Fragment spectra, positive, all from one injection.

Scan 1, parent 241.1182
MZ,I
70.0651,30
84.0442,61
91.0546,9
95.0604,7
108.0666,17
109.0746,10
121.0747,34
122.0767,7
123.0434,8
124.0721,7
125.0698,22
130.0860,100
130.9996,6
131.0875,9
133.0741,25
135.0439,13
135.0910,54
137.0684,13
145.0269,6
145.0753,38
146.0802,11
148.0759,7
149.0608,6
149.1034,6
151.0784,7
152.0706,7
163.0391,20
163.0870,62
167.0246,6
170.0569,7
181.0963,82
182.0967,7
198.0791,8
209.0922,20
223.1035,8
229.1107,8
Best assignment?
Likely formula C11H16N2O4 ([M+H]+, ion C11H17N2O4+). Confidence 0.95. Observed at 1.6 min.
Annotated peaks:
  m/z 209.0922 C10H13N2O3+ loss of CH4O
  m/z 181.0963 C9H13N2O2+ loss of C2H4O2
  m/z 163.0870 C9H11N2O+ loss of C2H6O3
  m/z 163.0391 C9H7O3+ loss of C2H10N2O
  m/z 152.0706 C8H10NO2+ loss of C3H7NO2
  m/z 148.0759 C9H10NO+ loss of C2H7NO3
  m/z 145.0753 C9H9N2+ loss of C2H8O4
  m/z 135.0910 C8H11N2+
  m/z 135.0439 C8H7O2+
  m/z 130.0860 C6H12NO2+
  m/z 123.0434 C7H7O2+
  m/z 95.0604 C5H7N2+
  m/z 91.0546 C7H7+
  m/z 84.0442 C4H6NO+
  m/z 70.0651 C4H8N+

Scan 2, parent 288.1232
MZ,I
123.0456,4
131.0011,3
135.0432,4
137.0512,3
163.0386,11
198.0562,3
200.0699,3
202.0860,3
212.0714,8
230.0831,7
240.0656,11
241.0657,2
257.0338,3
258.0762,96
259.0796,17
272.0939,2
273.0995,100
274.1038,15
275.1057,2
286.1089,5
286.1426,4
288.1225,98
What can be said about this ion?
Likely formula C16H17NO4 ([M+H]+, ion C16H18NO4+). Confidence 0.93. Observed at 1.6 min.
Structure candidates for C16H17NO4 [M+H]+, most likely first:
  1,2,7,8-tetramethoxy-9H-carbazole, COc1ccc2c([nH]c3c(OC)c(OC)ccc32)c1OC: 9%
  1,5,6,7-tetramethoxy-9H-carbazole, COc1cc2[nH]c3c(OC)cccc3c2c(OC)c1OC: 7%
  1,2,3,4-tetramethoxy-9H-carbazole, COc1c(OC)c(OC)c2c([nH]c3ccccc32)c1OC: 7%
  1,2,3,8-tetramethoxy-9H-carbazole, COc1cc2c([nH]c3c(OC)cccc32)c(OC)c1OC: 5%
  1,2,4,8-tetramethoxy-9H-carbazole, COc1cc(OC)c2c([nH]c3c(OC)cccc32)c1OC: 5%
  other: 67%
Annotated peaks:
  m/z 288.1225 precursor
  m/z 273.0995 C15H15NO4+•
  m/z 258.0762 C14H12NO4+ loss of C2H6
  m/z 240.0656 C14H10NO3+ loss of C2H8O
  m/z 212.0714 C13H10NO2+ loss of C3H8O2
  m/z 163.0386 C9H7O3+
  m/z 135.0432 C8H7O2+

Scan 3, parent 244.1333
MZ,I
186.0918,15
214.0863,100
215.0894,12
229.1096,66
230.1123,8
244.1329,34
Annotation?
Likely formula C15H17NO2 ([M+H]+, ion C15H18NO2+). Confidence 0.90. Observed at 1.6 min.
Structure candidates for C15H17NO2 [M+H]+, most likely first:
  5,8-dimethoxy-1,2,3,4-tetrahydroacridine, COc1ccc(OC)c2nc3c(cc12)CCCC3: 13%
  other: 87%
Annotated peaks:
  m/z 244.1329 precursor
  m/z 229.1096 C14H15NO2+•
  m/z 214.0863 C13H12NO2+ loss of C2H6
  m/z 186.0918 C12H12NO+ loss of C3H6O

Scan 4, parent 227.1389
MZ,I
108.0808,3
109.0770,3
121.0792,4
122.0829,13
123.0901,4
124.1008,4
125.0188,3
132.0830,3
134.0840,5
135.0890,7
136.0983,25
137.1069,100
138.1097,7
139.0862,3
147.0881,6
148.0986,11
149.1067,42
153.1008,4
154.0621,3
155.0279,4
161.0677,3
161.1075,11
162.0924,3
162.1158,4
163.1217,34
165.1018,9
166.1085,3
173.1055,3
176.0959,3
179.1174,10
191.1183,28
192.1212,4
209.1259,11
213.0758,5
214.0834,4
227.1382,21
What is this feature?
Likely formula C11H18N2O3 ([M+H]+, ion C11H19N2O3+). Confidence 0.98. Observed at 1.9 min.
Annotated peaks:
  m/z 227.1382 precursor
  m/z 191.1183 C11H15N2O+ loss of 2 H2O
  m/z 179.1174 C10H15N2O+ loss of CH4O2
  m/z 165.1018 C9H13N2O+ loss of C2H6O2
  m/z 161.1075 C10H13N2+ loss of CH6O3
  m/z 149.1067 C9H13N2+ loss of C2H6O3
  m/z 148.0986 C9H12N2+•
  m/z 137.1069 C8H13N2+ loss of C3H6O3
  m/z 122.0829 C7H10N2+•

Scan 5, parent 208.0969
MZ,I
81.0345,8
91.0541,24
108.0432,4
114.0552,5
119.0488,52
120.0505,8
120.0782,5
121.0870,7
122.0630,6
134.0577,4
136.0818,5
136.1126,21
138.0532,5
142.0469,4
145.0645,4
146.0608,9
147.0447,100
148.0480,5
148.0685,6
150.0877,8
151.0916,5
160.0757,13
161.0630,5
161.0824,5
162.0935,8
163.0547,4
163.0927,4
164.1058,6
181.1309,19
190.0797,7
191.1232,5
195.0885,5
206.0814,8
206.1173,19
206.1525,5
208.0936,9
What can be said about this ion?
Likely formula C11H13NO3 ([M+H]+, ion C11H14NO3+). Likely class: Cinnamic acids and derivatives. Confidence 0.96. Observed at 2.1 min.
Structure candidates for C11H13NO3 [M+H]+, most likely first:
  N-(2-hydroxyethyl)-3-(4-hydroxyphenyl)prop-2-enamide, O=C(C=Cc1ccc(O)cc1)NCCO: 30%
  NCCOC(=O)C=Cc1ccc(O)cc1: 14%
  Hydrastinine, CN1CCc2cc3c(cc2C1O)OCO3: 3%
  other: 53%
Annotated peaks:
  m/z 164.1058 C10H14NO+ loss of CO2
  m/z 160.0757 C10H10NO+ loss of CH4O2
  m/z 147.0447 C9H7O2+ loss of C2H7NO
  m/z 146.0608 C9H8NO+ loss of C2H6O2
  m/z 145.0645 C10H9O+ loss of CH5NO2
  m/z 136.1126 C9H14N+ loss of C2O3
  m/z 119.0488 C8H7O+ loss of C3H7NO2
  m/z 114.0552 C5H8NO2+ loss of C6H6O
  m/z 91.0541 C7H7+

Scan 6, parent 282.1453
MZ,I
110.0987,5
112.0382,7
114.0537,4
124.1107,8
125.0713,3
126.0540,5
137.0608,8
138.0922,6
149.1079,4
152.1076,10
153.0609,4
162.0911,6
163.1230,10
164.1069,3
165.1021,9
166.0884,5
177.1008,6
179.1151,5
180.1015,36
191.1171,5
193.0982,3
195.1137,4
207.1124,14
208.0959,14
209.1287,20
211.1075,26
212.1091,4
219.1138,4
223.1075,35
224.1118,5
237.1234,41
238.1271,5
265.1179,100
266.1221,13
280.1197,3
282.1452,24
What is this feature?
Tentative composition C13H20N3O4+. Confidence 0.82. Observed at 2.4 min.
Annotated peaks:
  m/z 282.1452 precursor
  m/z 265.1179 C13H17N2O4+ loss of NH3
  m/z 237.1234 C12H17N2O3+ loss of CH3NO
  m/z 223.1075 C11H15N2O3+ loss of C2H5NO
  m/z 219.1138 C12H15N2O2+ loss of CH5NO2
  m/z 211.1075 C10H15N2O3+ loss of C3H5NO
  m/z 209.1287 C11H17N2O2+ loss of C2H3NO2
  m/z 208.0959 C11H14NO3+ loss of C2H6N2O
  m/z 207.1124 C11H15N2O2+ loss of C2H5NO2
  m/z 191.1171 C11H15N2O+ loss of C2H5NO3
  m/z 180.1015 C10H14NO2+
  m/z 165.1021 C9H13N2O+
  m/z 163.1230 C10H15N2+
  m/z 162.0911 C10H12NO+
  m/z 152.1076 C9H14NO+
  m/z 149.1079 C9H13N2+
  m/z 138.0922 C8H12NO+
  m/z 126.0540 C6H8NO2+
  m/z 112.0382 C5H6NO2+

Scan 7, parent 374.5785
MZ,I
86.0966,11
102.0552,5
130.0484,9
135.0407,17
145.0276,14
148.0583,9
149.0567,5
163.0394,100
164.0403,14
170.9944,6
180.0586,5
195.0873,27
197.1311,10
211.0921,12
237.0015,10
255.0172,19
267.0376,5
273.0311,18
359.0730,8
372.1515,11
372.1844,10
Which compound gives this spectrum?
No annotation. Observed at 2.4 min.

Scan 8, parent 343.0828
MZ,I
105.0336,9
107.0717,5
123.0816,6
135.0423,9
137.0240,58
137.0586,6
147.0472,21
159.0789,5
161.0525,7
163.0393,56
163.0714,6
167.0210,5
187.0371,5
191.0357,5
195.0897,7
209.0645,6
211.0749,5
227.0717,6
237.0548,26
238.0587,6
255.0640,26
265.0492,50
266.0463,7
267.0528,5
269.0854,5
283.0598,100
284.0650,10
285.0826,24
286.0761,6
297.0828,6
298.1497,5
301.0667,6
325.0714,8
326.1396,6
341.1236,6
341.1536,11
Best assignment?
Ion formula C18H15O7+; adduct and structure open. Confidence 0.95. Observed at 2.5 min.
Annotated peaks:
  m/z 325.0714 C18H13O6+ loss of H2O
  m/z 283.0598 C16H11O5+ loss of C2H4O2
  m/z 265.0492 C16H9O4+ loss of C2H6O3
  m/z 255.0640 C15H11O4+ loss of C3H4O3
  m/z 237.0548 C15H9O3+
  m/z 211.0749 C14H11O2+
  m/z 163.0393 C9H7O3+
  m/z 137.0586 C8H9O2+
  m/z 137.0240 C7H5O3+
  m/z 105.0336 C7H5O+

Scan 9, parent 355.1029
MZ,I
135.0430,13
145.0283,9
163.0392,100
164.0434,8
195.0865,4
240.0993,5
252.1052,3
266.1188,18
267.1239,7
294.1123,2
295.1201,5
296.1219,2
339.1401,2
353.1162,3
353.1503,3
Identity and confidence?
Likely formula C16H18O9 ([M+H]+, ion C16H19O9+). Confidence 0.94. Observed at 2.6 min.
Annotated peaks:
  m/z 163.0392 C9H7O3+
  m/z 145.0283 C9H5O2+
  m/z 135.0430 C8H7O2+

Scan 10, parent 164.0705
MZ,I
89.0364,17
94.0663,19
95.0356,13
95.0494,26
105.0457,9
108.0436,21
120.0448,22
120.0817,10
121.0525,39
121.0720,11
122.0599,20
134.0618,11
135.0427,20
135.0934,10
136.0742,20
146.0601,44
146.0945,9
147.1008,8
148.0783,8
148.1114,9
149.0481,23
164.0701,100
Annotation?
Ion formula C9H10NO2+; adduct and structure open. Confidence 0.96. Observed at 2.6 min.
Structure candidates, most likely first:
  Adrenalone, CNCC(=O)c1ccc(O)c(O)c1 as [M+H-H2O]+: 21%
  1,6,7,8-tetrahydroquinoline-2,5-dione, O=C1CCCc2[nH]c(=O)ccc21 as [M+H]+: 12%
  N-methyl-5,6-dihydroxyindole, Cn1ccc2cc(O)c(O)cc21 as [M+H]+: 7%
  other: 60%
Annotated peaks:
  m/z 164.0701 precursor
  m/z 146.0601 C9H8NO+ loss of H2O
  m/z 122.0599 C7H8NO+ loss of C2H2O
  m/z 121.0525 C7H7NO+•
  m/z 120.0448 C7H6NO+ loss of C2H4O
  m/z 108.0436 C6H6NO+ loss of C3H4O
  m/z 95.0494 C6H7O+ loss of C3H3NO
  m/z 95.0356 C5H5NO+•

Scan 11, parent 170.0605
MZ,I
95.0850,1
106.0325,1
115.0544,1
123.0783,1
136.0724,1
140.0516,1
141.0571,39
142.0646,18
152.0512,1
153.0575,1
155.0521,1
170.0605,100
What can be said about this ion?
Ion formula C11H8NO+; adduct and structure open. Confidence 0.99. Observed at 2.6 min.
Annotated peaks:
  m/z 170.0605 precursor
  m/z 142.0646 C10H8N+ loss of CO
  m/z 141.0571 C10H7N+•

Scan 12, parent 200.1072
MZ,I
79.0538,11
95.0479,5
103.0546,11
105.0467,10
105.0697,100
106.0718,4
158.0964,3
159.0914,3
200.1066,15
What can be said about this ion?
Ion formula C13H14NO+; adduct and structure open. Confidence 0.99. Observed at 2.6 min.
Annotated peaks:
  m/z 200.1066 precursor
  m/z 105.0697 C8H9+ loss of C5H5NO
  m/z 103.0546 C8H7+ loss of C5H7NO
  m/z 79.0538 C6H7+

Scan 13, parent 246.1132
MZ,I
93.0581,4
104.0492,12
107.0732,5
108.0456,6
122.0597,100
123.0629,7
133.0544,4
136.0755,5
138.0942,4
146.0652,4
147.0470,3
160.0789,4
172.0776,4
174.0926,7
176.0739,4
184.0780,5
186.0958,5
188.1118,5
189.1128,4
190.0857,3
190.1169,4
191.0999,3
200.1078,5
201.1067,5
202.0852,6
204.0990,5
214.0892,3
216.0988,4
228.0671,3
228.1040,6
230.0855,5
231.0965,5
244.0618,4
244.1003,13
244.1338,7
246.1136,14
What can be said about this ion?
Ion formula C14H16NO3+; adduct and structure open. Confidence 0.98. Observed at 2.7 min.
Annotated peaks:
  m/z 246.1136 precursor
  m/z 202.0852 C12H12NO2+ loss of C2H4O
  m/z 200.1078 C13H14NO+ loss of CH2O2
  m/z 136.0755 C8H10NO+
  m/z 122.0597 C7H8NO+
  m/z 104.0492 C7H6N+

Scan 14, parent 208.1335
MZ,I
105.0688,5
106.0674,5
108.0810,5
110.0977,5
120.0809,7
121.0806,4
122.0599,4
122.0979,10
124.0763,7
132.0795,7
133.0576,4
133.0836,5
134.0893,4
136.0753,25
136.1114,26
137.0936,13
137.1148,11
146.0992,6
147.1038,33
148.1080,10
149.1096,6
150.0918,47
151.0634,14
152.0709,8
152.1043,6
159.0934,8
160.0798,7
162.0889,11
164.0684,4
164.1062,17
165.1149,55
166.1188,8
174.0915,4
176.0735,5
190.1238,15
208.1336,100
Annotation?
Ion formula C12H18NO2+; adduct and structure open. Confidence 1.00. Observed at 2.8 min.
Annotated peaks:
  m/z 208.1336 precursor
  m/z 174.0915 C11H12NO+ loss of CH6O
  m/z 165.1149 C10H15NO+•
  m/z 164.1062 C10H14NO+ loss of C2H4O
  m/z 152.0709 C8H10NO2+ loss of C4H8
  m/z 151.0634 C8H9NO2+•
  m/z 150.0918 C9H12NO+ loss of C3H6O
  m/z 147.1038 C10H13N+•
  m/z 136.1114 C9H14N+ loss of C3H4O2
  m/z 136.0753 C8H10NO+ loss of C4H8O
  m/z 124.0763 C7H10NO+ loss of C5H8O
  m/z 122.0599 C7H8NO+ loss of C5H10O
  m/z 120.0809 C8H10N+ loss of C4H8O2
  m/z 108.0810 C7H10N+
  m/z 105.0688 C8H9+

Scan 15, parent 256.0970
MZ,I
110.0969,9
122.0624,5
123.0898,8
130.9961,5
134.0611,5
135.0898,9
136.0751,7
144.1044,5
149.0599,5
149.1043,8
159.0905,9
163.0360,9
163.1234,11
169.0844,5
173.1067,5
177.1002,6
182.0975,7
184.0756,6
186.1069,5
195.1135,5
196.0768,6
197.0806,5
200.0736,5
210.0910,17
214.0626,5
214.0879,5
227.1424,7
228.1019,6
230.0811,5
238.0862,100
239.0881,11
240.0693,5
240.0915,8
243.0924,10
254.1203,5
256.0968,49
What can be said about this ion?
Ion formula C15H14NO3+; adduct and structure open. Confidence 0.92. Observed at 2.8 min.
Structure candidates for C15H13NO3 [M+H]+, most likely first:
  O=C(O)C=Cc1cc2cccc3c2n(c1=O)CCC3: 19%
  other: 81%
Annotated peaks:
  m/z 256.0968 precursor
  m/z 238.0862 C15H12NO2+ loss of H2O
  m/z 230.0811 C13H12NO3+ loss of C2H2
  m/z 228.1019 C14H14NO2+ loss of CO
  m/z 210.0910 C14H12NO+ loss of CH2O2
  m/z 184.0756 C12H10NO+ loss of C3H4O2
  m/z 149.0599 C9H9O2+
  m/z 136.0751 C8H10NO+

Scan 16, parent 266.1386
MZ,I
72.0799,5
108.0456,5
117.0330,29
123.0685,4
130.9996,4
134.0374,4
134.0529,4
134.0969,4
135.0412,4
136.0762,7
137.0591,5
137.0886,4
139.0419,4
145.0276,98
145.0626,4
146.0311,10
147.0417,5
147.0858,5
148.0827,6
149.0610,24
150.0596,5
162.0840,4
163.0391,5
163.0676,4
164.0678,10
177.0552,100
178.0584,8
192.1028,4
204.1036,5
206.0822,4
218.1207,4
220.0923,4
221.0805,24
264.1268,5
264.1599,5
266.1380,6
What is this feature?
Ion formula C14H20NO4+; adduct and structure open. Confidence 1.00. Observed at 2.9 min.
Annotated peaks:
  m/z 266.1380 precursor
  m/z 221.0805 C12H13O4+ loss of C2H7N
  m/z 206.0822 C11H12NO3+ loss of C3H8O
  m/z 192.1028 C11H14NO2+ loss of C3H6O2
  m/z 177.0552 C10H9O3+ loss of C4H11NO
  m/z 163.0391 C9H7O3+
  m/z 145.0276 C9H5O2+
  m/z 137.0591 C8H9O2+
  m/z 136.0762 C8H10NO+
  m/z 117.0330 C8H5O+
  m/z 72.0799 C4H10N+

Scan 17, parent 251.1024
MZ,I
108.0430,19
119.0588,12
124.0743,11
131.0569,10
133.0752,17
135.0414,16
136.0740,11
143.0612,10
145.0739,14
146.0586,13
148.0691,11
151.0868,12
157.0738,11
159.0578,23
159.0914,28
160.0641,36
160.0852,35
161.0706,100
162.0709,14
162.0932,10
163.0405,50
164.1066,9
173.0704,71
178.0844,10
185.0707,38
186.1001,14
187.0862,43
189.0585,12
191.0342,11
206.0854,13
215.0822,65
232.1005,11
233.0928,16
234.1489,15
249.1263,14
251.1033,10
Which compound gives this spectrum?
Likely formula C12H14N2O4 ([M+H]+, ion C12H15N2O4+). Confidence 0.91. Observed at 2.9 min.
Structure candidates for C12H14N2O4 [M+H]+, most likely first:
  2-(furan-2-yl)-5-(2S,3S,4-trihydroxybutyl)pyrazine, OCC(O)C(O)Cc1cnc(-c2ccco2)cn1: 18%
  OCC(O)C(O)C(O)c1cnc2ccccc2n1: 12%
  2-(furan-2-yl)-6-(2S,3S,4-trihydroxybutyl)pyrazine, OCC(O)C(O)Cc1cncc(-c2ccco2)n1: 9%
  other: 61%
Annotated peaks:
  m/z 251.1033 precursor
  m/z 233.0928 C12H13N2O3+ loss of H2O
  m/z 215.0822 C12H11N2O2+ loss of 2 H2O
  m/z 191.0342 C10H7O4+ loss of C2H8N2
  m/z 187.0862 C11H11N2O+ loss of CH2O2 + H2O
  m/z 185.0707 C11H9N2O+ loss of CH6O3
  m/z 173.0704 C10H9N2O+ loss of C2H6O3
  m/z 164.1066 C10H14NO+ loss of C2HNO3
  m/z 161.0706 C9H9N2O+ loss of C3H6O3
  m/z 159.0914 C10H11N2+ loss of C2H4O4
  m/z 151.0868 C8H11N2O+
  m/z 143.0612 C9H7N2+
  m/z 133.0752 C8H9N2+

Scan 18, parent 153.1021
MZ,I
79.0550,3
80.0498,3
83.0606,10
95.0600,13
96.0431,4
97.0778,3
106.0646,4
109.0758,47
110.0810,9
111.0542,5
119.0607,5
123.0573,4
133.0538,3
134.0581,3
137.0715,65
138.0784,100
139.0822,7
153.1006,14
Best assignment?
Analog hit: 2-Ethyl-3-methylpyrazine, 9CI | CCc1nccnc1C | [M+H]+ | delta +30.0106 | +CH2O. Ion C8H13N2O+, neutral C8H12N2O. Treat the relationship as a lead only. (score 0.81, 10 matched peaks). Observed at 3.0 min.
Annotated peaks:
  m/z 153.1006 precursor
  m/z 138.0784 C7H10N2O+•
  m/z 137.0715 C7H9N2O+ loss of CH4
  m/z 111.0542 C5H7N2O+ loss of C3H6
  m/z 109.0758 C6H9N2+ loss of C2H4O
  m/z 106.0646 C7H8N+ loss of CH5NO
  m/z 95.0600 C5H7N2+ loss of C3H6O
  m/z 80.0498 C5H6N+ loss of C3H7NO
  m/z 79.0550 C6H7+ loss of C2H6N2O

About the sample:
Source given for the study: food metagenome
Instrument: maXis
Extract: ethanol
Material: food and beverage
Method: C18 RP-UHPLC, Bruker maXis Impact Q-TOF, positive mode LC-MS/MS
Dataset: Global Foodomics dataset 3500
